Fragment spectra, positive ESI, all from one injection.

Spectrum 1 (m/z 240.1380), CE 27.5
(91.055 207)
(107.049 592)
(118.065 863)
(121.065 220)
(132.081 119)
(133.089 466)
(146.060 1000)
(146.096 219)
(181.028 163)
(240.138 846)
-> The ion is C16H18NO+. Confidence 0.99.
Fragment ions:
- 91.055 = C7H7+
- 107.049 = C7H7O+
- 118.065 = C8H8N+
- 121.065 = C8H9O+
- 132.081 = C9H10N+
- 146.060 = C9H8NO+ (C7H10 lost)
- 146.096 = C10H12N+ (C6H6O lost)
- 240.138 = precursor

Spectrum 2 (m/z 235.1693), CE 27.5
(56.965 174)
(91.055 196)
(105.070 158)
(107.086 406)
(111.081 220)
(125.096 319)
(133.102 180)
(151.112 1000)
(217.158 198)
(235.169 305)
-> The ion is C15H23O2+. Confidence 1.00.
Fragment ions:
- 91.055 = C7H7+
- 105.070 = C8H9+
- 107.086 = C8H11+
- 111.081 = C7H11O+
- 125.096 = C8H13O+
- 133.102 = C10H13+
- 151.112 = C10H15O+ (C5H8O lost)
- 217.158 = C15H21O+ (H2O lost)
- 235.169 = precursor

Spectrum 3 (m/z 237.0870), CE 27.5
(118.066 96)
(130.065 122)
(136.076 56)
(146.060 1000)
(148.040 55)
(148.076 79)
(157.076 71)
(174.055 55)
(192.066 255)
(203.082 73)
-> Likely formula C11H12N2O4 ([M+H]+, ion C11H13N2O4+). Confidence 0.85.
Possible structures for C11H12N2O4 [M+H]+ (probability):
- Formylkynurenine, NC(CC(=O)c1ccccc1NC=O)C(=O)O, p=0.46
- O=C(O)C1CC2(OO)c3ccccc3NC2N1, p=0.15
- 4-(2-aminophenyl)-2-formamido-4-oxobutanoic acid, Nc1ccccc1C(=O)CC(NC=O)C(=O)O, p=0.04
- 3-(3-hydroxy-2-oxo-2,3-dihydro-1H-indol-3-yl)-alanine, NC(CC1(O)C(=O)Nc2ccccc21)C(=O)O, p=0.03
- O=C(O)C1CC2(O)c3cc(O)ccc3NC2N1, p=0.03
- something else, p=0.29
Fragment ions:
- 118.066 = C8H8N+
- 130.065 = C9H8N+
- 136.076 = C8H10NO+
- 146.060 = C9H8NO+ (C2H5NO3 lost)
- 148.040 = C8H6NO2+ (C3H7NO2 lost)
- 148.076 = C9H10NO+ (C2H3NO3 lost)
- 157.076 = C10H9N2+ (CH4O4 lost)
- 174.055 = C10H8NO2+ (CH5NO2 lost)
- 192.066 = C10H10NO3+ (CH3NO lost)

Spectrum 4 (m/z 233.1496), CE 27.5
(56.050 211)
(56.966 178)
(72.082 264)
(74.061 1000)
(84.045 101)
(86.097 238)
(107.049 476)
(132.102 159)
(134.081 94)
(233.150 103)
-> Likely formula C10H20N2O4 ([M+H]+, ion C10H21N2O4+). Class: Carboxylic acids and derivatives. Confidence 0.99.
Possible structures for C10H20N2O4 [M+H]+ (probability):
- Thr-Ile, CCC(C)C(NC(=O)C(N)C(C)O)C(=O)O, p=0.09
- Threonylleucine, CC(C)CC(NC(=O)C(N)C(C)O)C(=O)O, p=0.07
- something else, p=0.84
Fragment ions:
- 56.050 = C3H6N+
- 72.082 = C4H10N+
- 74.061 = C3H8NO+
- 84.045 = C4H6NO+
- 86.097 = C5H12N+
- 107.049 = C7H7O+
- 132.102 = C6H14NO2+
- 134.081 = C5H12NO3+ (C5H9NO lost)
- 233.150 = precursor

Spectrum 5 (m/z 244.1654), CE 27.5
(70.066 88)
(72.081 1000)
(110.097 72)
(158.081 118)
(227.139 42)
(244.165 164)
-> Likely formula C11H21N3O3 ([M+H]+, ion C11H22N3O3+). Confidence 0.73.
Fragment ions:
- 70.066 = C4H8N+
- 72.081 = C4H10N+
- 110.097 = C7H12N+
- 158.081 = C7H12NO3+ (C4H10N2 lost)
- 227.139 = C11H19N2O3+ (NH3 lost)
- 244.165 = precursor

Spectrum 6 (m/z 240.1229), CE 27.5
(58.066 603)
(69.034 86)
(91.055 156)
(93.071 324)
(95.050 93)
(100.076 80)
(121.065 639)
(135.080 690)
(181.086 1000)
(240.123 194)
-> The ion is C12H18NO4+. Confidence 0.99.
Fragment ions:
- 69.034 = C4H5O+
- 91.055 = C7H7+
- 93.071 = C7H9+
- 95.050 = C6H7O+
- 121.065 = C8H9O+
- 135.080 = C9H11O+
- 181.086 = C10H13O3+ (C2H5NO lost)
- 240.123 = precursor

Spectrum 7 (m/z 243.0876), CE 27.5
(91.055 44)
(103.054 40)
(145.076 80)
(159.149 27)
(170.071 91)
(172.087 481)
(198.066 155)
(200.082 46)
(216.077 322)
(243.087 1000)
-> Neutral formula C12H10N4O2 ([M+H]+); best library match lumichrome, SMILES Cc1cc2nc3[nH]c(=O)[nH]c(=O)c3nc2cc1C. Belongs to Organoheterocyclic compounds / Pteridines and derivatives. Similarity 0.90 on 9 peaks.
Fragment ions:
- 103.054 = C8H7+
- 145.076 = C9H9N2+ (C3H2N2O2 lost)
- 170.071 = C10H8N3+ (C2H3NO2 lost)
- 172.087 = C10H10N3+ (C2HNO2 lost)
- 198.066 = C11H8N3O+ (CH3NO lost)
- 200.082 = C11H10N3O+ (HNCO lost)
- 216.077 = C11H10N3O2+ (HCN lost)
- 243.087 = precursor

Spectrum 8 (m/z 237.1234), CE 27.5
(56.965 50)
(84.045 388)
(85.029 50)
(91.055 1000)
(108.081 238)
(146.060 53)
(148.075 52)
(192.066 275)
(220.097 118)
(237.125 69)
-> Likely formula C12H16N2O3 ([M+H]+, ion C12H17N2O3+). Class: Carboxylic acids and derivatives. Confidence 0.93.
Possible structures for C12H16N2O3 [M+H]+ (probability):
- 2-amino-5-(benzylamino)-5-oxopentanoic acid, NC(CCC(=O)NCc1ccccc1)C(=O)O (in silico), p=0.22
- something else, p=0.78
Fragment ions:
- 84.045 = C4H6NO+
- 85.029 = C4H5O2+
- 91.055 = C7H7+
- 108.081 = C7H10N+
- 146.060 = C9H8NO+ (C3H9NO2 lost)
- 148.075 = C9H10NO+ (C3H7NO2 lost)
- 192.066 = C10H10NO3+ (C2H7N lost)
- 220.097 = C12H14NO3+ (NH3 lost)
- 237.125 = precursor

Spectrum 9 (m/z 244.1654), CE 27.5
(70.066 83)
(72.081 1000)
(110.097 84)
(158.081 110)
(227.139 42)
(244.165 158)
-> Likely formula C11H21N3O3 ([M+H]+, ion C11H22N3O3+). Confidence 0.74.
Fragment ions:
- 70.066 = C4H8N+
- 72.081 = C4H10N+
- 110.097 = C7H12N+
- 158.081 = C7H12NO3+ (C4H10N2 lost)
- 227.139 = C11H19N2O3+ (NH3 lost)
- 244.165 = precursor

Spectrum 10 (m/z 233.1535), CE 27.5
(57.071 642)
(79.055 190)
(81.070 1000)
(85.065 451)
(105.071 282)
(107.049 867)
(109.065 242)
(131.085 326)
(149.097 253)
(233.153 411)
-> The ion is C15H21O2+. Confidence 1.00.
Fragment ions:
- 57.071 = C4H9+
- 79.055 = C6H7+
- 81.070 = C6H9+
- 85.065 = C5H9O+
- 105.071 = C8H9+
- 107.049 = C7H7O+
- 109.065 = C7H9O+
- 131.085 = C10H11+
- 149.097 = C10H13O+ (C5H8O lost)
- 233.153 = precursor

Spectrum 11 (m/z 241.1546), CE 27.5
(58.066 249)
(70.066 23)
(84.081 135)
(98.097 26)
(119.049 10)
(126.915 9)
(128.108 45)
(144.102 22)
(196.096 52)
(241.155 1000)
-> The ion is C12H21N2O3+. Class: Carboxylic acids and derivatives. Confidence 1.00.
Possible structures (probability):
- N,N-dimethyl-prolyl-proline, C[N+]1(C)CCCC1C(=O)N1CCCC1C(=O)O as [M]+, p=0.30
- CN(C)CCC=CC(=O)N1CCCC1C(=O)O as [M+H]+ (in silico), p=0.03
- something else, p=0.67
Fragment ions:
- 58.066 = C3H8N+
- 70.066 = C4H8N+
- 84.081 = C5H10N+
- 98.097 = C6H12N+
- 119.049 = C8H7O+
- 128.108 = C7H14NO+
- 144.102 = C7H14NO2+ (C5H7NO lost)
- 196.096 = C10H14NO3+ (C2H7N lost)
- 241.155 = precursor

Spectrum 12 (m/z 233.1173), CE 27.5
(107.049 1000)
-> The ion is C14H17O3+. Confidence 1.00.
Fragment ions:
- 107.049 = C7H7O+

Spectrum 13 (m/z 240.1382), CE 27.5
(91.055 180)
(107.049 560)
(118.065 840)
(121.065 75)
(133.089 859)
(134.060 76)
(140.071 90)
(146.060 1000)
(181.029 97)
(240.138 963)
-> The ion is C16H18NO+. Confidence 0.99.
Fragment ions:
- 91.055 = C7H7+
- 107.049 = C7H7O+
- 118.065 = C8H8N+
- 121.065 = C8H9O+
- 134.060 = C8H8NO+
- 146.060 = C9H8NO+ (C7H10 lost)
- 240.138 = precursor

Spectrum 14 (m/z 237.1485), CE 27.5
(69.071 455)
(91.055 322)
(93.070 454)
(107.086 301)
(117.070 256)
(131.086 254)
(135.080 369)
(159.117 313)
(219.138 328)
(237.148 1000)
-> The ion is C14H21O3+. Confidence 1.00.
Fragment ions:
- 69.071 = C5H9+
- 91.055 = C7H7+
- 93.070 = C7H9+
- 107.086 = C8H11+
- 117.070 = C9H9+
- 131.086 = C10H11+
- 135.080 = C9H11O+
- 159.117 = C12H15+ (C2H6O3 lost)
- 219.138 = C14H19O2+ (H2O lost)
- 237.148 = precursor

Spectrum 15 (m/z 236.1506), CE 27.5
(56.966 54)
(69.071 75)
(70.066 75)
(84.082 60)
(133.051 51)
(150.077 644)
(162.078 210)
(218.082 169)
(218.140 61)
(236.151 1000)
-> Likely formula C11H17N5O ([M+H]+, ion C11H18N5O+). Confidence 0.95.
Possible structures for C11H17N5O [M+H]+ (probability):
- CC(CO)CCN(C)c1nc[nH]c2ncnc1-2 (in silico), p=0.19
- something else, p=0.81
Fragment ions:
- 69.071 = C5H9+
- 70.066 = C4H8N+
- 84.082 = C5H10N+
- 133.051 = C6H5N4+
- 150.077 = C6H8N5+ (C5H10O lost)
- 162.078 = C7H8N5+ (C4H10O lost)
- 218.140 = C11H16N5+ (H2O lost)
- 236.151 = precursor

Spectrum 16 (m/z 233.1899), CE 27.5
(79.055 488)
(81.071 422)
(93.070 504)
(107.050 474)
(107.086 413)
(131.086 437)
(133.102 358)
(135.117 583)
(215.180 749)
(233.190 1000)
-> The ion is C16H25O+. Confidence 1.00.
Fragment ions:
- 79.055 = C6H7+
- 81.071 = C6H9+
- 93.070 = C7H9+
- 107.050 = C7H7O+
- 107.086 = C8H11+
- 131.086 = C10H11+
- 133.102 = C10H13+
- 135.117 = C10H15+ (C6H10O lost)
- 215.180 = C16H23+ (H2O lost)
- 233.190 = precursor

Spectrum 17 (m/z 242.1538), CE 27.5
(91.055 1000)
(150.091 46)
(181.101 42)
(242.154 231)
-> The ion is C16H20NO+. Class: Benzene and substituted derivatives. Confidence 1.00.
Fragment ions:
- 91.055 = C7H7+
- 150.091 = C9H12NO+ (C7H8 lost)
- 181.101 = C14H13+ (C2H7NO lost)
- 242.154 = precursor

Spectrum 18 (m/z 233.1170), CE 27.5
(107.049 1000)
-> The ion is C14H17O3+. Confidence 1.00.
Fragment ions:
- 107.049 = C7H7O+

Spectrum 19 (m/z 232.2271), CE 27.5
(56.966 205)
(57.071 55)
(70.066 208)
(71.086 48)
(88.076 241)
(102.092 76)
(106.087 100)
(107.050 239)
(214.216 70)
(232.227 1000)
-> The ion is C13H30NO2+. Confidence 1.00.
Fragment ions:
- 57.071 = C4H9+
- 71.086 = C5H11+
- 232.227 = precursor

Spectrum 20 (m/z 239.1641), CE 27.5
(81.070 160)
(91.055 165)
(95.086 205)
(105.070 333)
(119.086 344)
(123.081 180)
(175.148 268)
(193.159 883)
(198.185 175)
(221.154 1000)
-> C14H22O3, seen as [M+H]+. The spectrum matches 3,4-Dimethyl-5-pentyl-2-furanpropanoic acid, CCCCCc1oc(CCC(=O)O)c(C)c1C (MSI level 2). Compound class: Lipids and lipid-like molecules > Fatty Acyls.
Fragment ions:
- 81.070 = C6H9+
- 91.055 = C7H7+
- 95.086 = C7H11+
- 105.070 = C8H9+
- 119.086 = C9H11+
- 123.081 = C8H11O+
- 175.148 = C13H19+ (CH2O2 + H2O lost)
- 193.159 = C13H21O+ (CH2O2 lost)
- 221.154 = C14H21O2+ (H2O lost)

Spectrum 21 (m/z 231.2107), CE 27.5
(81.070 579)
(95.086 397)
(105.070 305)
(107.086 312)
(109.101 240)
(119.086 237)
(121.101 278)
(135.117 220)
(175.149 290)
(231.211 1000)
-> The ion is C17H27+. Confidence 1.00.
Fragment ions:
- 81.070 = C6H9+
- 95.086 = C7H11+
- 105.070 = C8H9+
- 107.086 = C8H11+
- 109.101 = C8H13+
- 119.086 = C9H11+
- 121.101 = C9H13+
- 135.117 = C10H15+ (C7H12 lost)
- 175.149 = C13H19+ (C4H8 lost)
- 231.211 = precursor

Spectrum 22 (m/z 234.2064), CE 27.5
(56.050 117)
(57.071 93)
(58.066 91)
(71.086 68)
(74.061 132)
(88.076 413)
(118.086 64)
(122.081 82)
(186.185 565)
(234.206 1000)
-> The ion is C12H28NO3+. Class: Organonitrogen compounds. Confidence 0.99.
Fragment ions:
- 56.050 = C3H6N+
- 57.071 = C4H9+
- 58.066 = C3H8N+
- 71.086 = C5H11+
- 74.061 = C3H8NO+
- 88.076 = C4H10NO+
- 118.086 = C5H12NO2+
- 122.081 = C4H12NO3+
- 186.185 = C11H24NO+ (CH4O2 lost)
- 234.206 = precursor

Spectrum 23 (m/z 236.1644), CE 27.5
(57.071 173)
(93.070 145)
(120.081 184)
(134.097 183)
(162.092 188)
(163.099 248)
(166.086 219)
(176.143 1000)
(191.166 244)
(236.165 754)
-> Likely formula C14H21NO2 ([M+H]+, ion C14H22NO2+). Confidence 0.90.
Fragment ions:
- 57.071 = C4H9+
- 93.070 = C7H9+
- 120.081 = C8H10N+
- 134.097 = C9H12N+
- 162.092 = C10H12NO+ (C4H10O lost)
- 163.099 = C10H13NO+•
- 166.086 = C9H12NO2+ (C5H10 lost)
- 176.143 = C12H18N+ (C2H4O2 lost)
- 236.165 = precursor

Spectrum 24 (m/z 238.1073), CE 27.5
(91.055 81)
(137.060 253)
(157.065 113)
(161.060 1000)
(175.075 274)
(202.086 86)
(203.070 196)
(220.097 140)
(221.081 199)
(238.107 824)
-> The ion is C12H16NO4+. Confidence 1.00.
Fragment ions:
- 91.055 = C7H7+
- 137.060 = C8H9O2+
- 157.065 = C11H9O+ (CH7NO3 lost)
- 161.060 = C10H9O2+ (C2H7NO2 lost)
- 175.075 = C11H11O2+ (CH5NO2 lost)
- 202.086 = C12H12NO2+ (2 H2O lost)
- 203.070 = C12H11O3+ (H2O + NH3 lost)
- 220.097 = C12H14NO3+ (H2O lost)
- 221.081 = C12H13O4+ (NH3 lost)
- 238.107 = precursor

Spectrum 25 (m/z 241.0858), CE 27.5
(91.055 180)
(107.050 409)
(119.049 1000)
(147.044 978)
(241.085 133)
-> The ion is C15H13O3+. Confidence 1.00.
Possible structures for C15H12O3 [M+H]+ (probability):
- 3-(4-hydroxyphenyl)-2,3-dihydrochromen-4-one, O=C1c2ccccc2OCC1c1ccc(O)cc1, p=0.18
- 3-(4-hydroxyphenyl)-3,4-dihydrochromen-2-one, O=C1Oc2ccccc2CC1c1ccc(O)cc1, p=0.03
- something else, p=0.79
Fragment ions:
- 91.055 = C7H7+
- 107.050 = C7H7O+
- 119.049 = C8H7O+
- 147.044 = C9H7O2+ (C6H6O lost)
- 241.085 = precursor

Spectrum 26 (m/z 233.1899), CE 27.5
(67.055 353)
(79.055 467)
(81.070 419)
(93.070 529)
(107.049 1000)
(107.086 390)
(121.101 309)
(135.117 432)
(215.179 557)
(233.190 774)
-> The ion is C16H25O+. Confidence 1.00.
Fragment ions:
- 67.055 = C5H7+
- 79.055 = C6H7+
- 81.070 = C6H9+
- 93.070 = C7H9+
- 107.049 = C7H7O+
- 107.086 = C8H11+
- 121.101 = C9H13+
- 135.117 = C10H15+ (C6H10O lost)
- 233.190 = precursor

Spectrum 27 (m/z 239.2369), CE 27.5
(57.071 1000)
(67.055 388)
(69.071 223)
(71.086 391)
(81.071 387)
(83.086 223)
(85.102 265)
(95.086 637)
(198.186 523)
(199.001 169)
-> The ion is C16H31O+. Class: Fatty Acyls. Confidence 1.00.
Fragment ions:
- 57.071 = C4H9+
- 67.055 = C5H7+
- 69.071 = C5H9+
- 71.086 = C5H11+
- 81.071 = C6H9+
- 83.086 = C6H11+
- 85.102 = C6H13+
- 95.086 = C7H11+

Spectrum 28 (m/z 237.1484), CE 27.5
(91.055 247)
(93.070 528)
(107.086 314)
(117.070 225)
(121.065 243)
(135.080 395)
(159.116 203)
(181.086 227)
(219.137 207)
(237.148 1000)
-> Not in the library, but it fragments like 8-[3-oxo-2-[(E)-pent-2-enyl]cyclopenten-1-yl]octanoic acid (CCC=CCC1=C(CCCCCCCC(=O)O)CCC1=O) offset by -56.0626 = -C4H8. That gives C14H20O3 ([M+H]+). The scaffold is a hypothesis.
Fragment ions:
- 91.055 = C7H7+
- 93.070 = C7H9+
- 107.086 = C8H11+
- 117.070 = C9H9+
- 121.065 = C8H9O+
- 135.080 = C9H11O+
- 159.116 = C12H15+ (C2H6O3 lost)
- 237.148 = precursor

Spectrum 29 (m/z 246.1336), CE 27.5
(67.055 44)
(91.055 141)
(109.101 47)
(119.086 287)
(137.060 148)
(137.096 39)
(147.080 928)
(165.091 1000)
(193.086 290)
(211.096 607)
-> Likely formula C11H16O5 ([M+NH4]+, ion C11H20NO5+). Confidence 0.97.
Fragment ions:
- 67.055 = C5H7+
- 91.055 = C7H7+
- 109.101 = C8H13+
- 119.086 = C9H11+
- 137.060 = C8H9O2+
- 147.080 = C10H11O+ (CH9NO4 lost)
- 165.091 = C10H13O2+ (CH7NO3 lost)
- 193.086 = C11H13O3+ (2 H2O + NH3 lost)
- 211.096 = C11H15O4+ (H2O + NH3 lost)

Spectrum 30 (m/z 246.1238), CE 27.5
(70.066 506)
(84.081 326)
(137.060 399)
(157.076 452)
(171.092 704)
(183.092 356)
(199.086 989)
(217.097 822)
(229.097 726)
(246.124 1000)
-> The ion is C13H16N3O2+. Confidence 0.94.
Fragment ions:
- 70.066 = C4H8N+
- 84.081 = C5H10N+
- 137.060 = C8H9O2+
- 157.076 = C10H9N2+ (C3H7NO2 lost)
- 171.092 = C11H11N2+ (C2H5NO2 lost)
- 183.092 = C12H11N2+ (CH5NO2 lost)
- 199.086 = C12H11N2O+ (CH5NO lost)
- 246.124 = precursor

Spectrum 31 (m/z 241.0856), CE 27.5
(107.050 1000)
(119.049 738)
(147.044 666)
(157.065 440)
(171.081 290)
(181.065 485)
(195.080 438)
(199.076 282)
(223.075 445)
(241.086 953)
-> Formula only (level 4): ion C15H13O3+; adduct uncertain.
Fragment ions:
- 107.050 = C7H7O+
- 119.049 = C8H7O+
- 147.044 = C9H7O2+ (C6H6O lost)
- 157.065 = C11H9O+ (C4H4O2 lost)
- 171.081 = C12H11O+ (C3H2O2 lost)
- 181.065 = C13H9O+ (C2H4O2 lost)
- 195.080 = C14H11O+ (CH2O2 lost)
- 199.076 = C13H11O2+ (C2H2O lost)
- 223.075 = C15H11O2+ (H2O lost)
- 241.086 = precursor

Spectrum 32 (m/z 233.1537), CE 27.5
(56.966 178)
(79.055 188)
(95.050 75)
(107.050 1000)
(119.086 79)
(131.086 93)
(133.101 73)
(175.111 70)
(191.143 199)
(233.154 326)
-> The ion is C15H21O2+. Confidence 0.99.
Fragment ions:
- 79.055 = C6H7+
- 95.050 = C6H7O+
- 107.050 = C7H7O+
- 119.086 = C9H11+
- 131.086 = C10H11+
- 133.101 = C10H13+
- 191.143 = C13H19O+ (C2H2O lost)
- 233.154 = precursor

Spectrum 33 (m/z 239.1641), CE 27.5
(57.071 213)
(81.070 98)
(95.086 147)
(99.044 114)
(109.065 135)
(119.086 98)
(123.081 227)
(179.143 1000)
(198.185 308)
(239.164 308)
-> Likely formula C14H22O3 ([M+H]+, ion C14H23O3+). Confidence 0.95.
Possible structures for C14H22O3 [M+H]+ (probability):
- 3,4-Dimethyl-5-pentyl-2-furanpropanoic acid, CCCCCc1oc(CCC(=O)O)c(C)c1C, p=0.30
- 2-(4-ethyl-2-oxo-3-pentylcyclopent-3-en-1-yl)acetic acid, CCCCCC1=C(CC)CC(CC(=O)O)C1=O, p=0.04
- something else, p=0.66
Fragment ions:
- 57.071 = C4H9+
- 81.070 = C6H9+
- 95.086 = C7H11+
- 99.044 = C5H7O2+
- 109.065 = C7H9O+
- 119.086 = C9H11+
- 123.081 = C8H11O+
- 179.143 = C12H19O+ (C2H4O2 lost)
- 239.164 = precursor

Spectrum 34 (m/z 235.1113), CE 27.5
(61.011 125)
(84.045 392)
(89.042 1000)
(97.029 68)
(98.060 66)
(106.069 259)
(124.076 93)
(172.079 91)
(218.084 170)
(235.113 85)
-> Likely formula C9H18N2O3S ([M+H]+, ion C9H19N2O3S+). Class: Carboxylic acids and derivatives. Confidence 0.99.
Possible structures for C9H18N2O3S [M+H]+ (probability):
- CSCCCNC(=O)CCC(N)C(=O)O (in silico), p=0.20
- CSCCCNC(CCC(N)=O)C(=O)O, p=0.03
- something else, p=0.77
Fragment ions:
- 61.011 = C2H5S+
- 84.045 = C4H6NO+
- 89.042 = C4H9S+
- 97.029 = C5H5O2+
- 98.060 = C5H8NO+
- 106.069 = C4H12NS+
- 124.076 = C7H10NO+
- 172.079 = C8H14NOS+ (CH5NO2 lost)
- 218.084 = C9H16NO3S+ (NH3 lost)
- 235.113 = precursor

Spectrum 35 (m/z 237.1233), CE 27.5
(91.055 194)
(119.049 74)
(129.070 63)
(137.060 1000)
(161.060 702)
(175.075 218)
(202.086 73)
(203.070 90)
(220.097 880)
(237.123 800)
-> The ion is C12H17N2O3+. Confidence 0.99.
Fragment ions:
- 91.055 = C7H7+
- 119.049 = C8H7O+
- 129.070 = C10H9+
- 137.060 = C8H9O2+
- 161.060 = C10H9O2+ (C2H8N2O lost)
- 175.075 = C11H11O2+ (CH6N2O lost)
- 202.086 = C12H12NO2+ (H2O + NH3 lost)
- 220.097 = C12H14NO3+ (NH3 lost)
- 237.123 = precursor

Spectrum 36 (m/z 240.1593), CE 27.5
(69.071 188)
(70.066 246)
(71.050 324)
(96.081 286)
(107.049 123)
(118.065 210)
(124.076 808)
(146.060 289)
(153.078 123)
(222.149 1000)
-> Likely formula C13H21NO3 ([M+H]+, ion C13H22NO3+). Confidence 0.93.
Fragment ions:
- 69.071 = C5H9+
- 70.066 = C4H8N+
- 71.050 = C4H7O+
- 96.081 = C6H10N+
- 107.049 = C7H7O+
- 118.065 = C8H8N+
- 124.076 = C7H10NO+
- 153.078 = C8H11NO2+•
- 222.149 = C13H20NO2+ (H2O lost)

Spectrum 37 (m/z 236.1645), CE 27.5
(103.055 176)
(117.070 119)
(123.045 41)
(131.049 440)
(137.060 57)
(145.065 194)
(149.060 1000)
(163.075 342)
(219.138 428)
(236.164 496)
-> The ion is C14H22NO2+. Class: Tetrahydroisoquinolines. Confidence 1.00.
Fragment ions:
- 103.055 = C8H7+
- 117.070 = C9H9+
- 123.045 = C7H7O2+
- 137.060 = C8H9O2+ (C6H13N lost)
- 149.060 = C9H9O2+ (C5H13N lost)
- 163.075 = C10H11O2+ (C4H11N lost)
- 219.138 = C14H19O2+ (NH3 lost)
- 236.164 = precursor

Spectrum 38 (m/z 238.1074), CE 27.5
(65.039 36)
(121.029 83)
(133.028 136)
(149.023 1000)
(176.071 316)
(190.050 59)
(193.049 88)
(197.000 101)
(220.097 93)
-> Likely formula C12H15NO4 ([M+H]+, ion C12H16NO4+). Class: Benzene and substituted derivatives. Confidence 0.95.
Possible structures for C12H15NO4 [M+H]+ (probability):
- CN(C)C(=O)c1ccccc1C(=O)OCCO (in silico), p=0.20
- something else, p=0.80
Fragment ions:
- 121.029 = C7H5O2+
- 133.028 = C8H5O2+
- 149.023 = C8H5O3+ (C4H11NO lost)
- 176.071 = C10H10NO2+ (C2H6O2 lost)
- 190.050 = C10H8NO3+ (C2H8O lost)
- 193.049 = C10H9O4+ (C2H7N lost)
- 220.097 = C12H14NO3+ (H2O lost)

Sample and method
Study organism: Marchantia polymorpha
Instrument: Q Exactive
Study: Reference metabolome of Marchantia polymorpha, several tissues, redundant spectra removed
